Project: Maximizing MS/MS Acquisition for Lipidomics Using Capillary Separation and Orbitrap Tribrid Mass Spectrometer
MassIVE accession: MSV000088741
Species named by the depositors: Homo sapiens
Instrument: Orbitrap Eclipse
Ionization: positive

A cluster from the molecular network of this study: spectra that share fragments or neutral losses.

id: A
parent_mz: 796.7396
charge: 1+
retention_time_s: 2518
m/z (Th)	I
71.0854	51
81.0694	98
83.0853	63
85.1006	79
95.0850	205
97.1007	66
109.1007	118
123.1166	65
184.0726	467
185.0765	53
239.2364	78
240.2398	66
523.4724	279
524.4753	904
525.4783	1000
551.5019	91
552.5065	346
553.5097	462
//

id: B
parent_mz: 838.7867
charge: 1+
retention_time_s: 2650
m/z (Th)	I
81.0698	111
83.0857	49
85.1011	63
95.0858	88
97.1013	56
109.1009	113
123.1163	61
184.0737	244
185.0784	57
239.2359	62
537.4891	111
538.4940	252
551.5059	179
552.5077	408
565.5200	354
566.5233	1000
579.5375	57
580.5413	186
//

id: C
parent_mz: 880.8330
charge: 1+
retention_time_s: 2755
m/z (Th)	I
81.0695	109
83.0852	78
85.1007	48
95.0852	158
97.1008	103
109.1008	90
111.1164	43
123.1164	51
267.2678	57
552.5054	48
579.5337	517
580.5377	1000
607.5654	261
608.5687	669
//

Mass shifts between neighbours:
C vs B: delta m/z 42.0463, +C3H6
B vs A: delta m/z 42.0472, +C3H6

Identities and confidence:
C: Fragment formulas: 607.5654 C39H75O4+, 579.5337 C37H71O4+, 109.1008 C8H13+, 97.1008 C7H13+, 95.0852 C7H11+, 81.0695 C6H9+. triacylglycerol; TG 52:0; C55H106O6; [M+NH4]+.
B: Fragment formulas: 239.2359 C16H31O+, 123.1163 C9H15+, 109.1009 C8H13+, 95.0858 C7H11+, 85.1011 C6H13+, 81.0698 C6H9+. Tentative composition C52H104NO6+.
A: Level 3: TG 46:0 | C49H94O6 | [M+NH4]+.
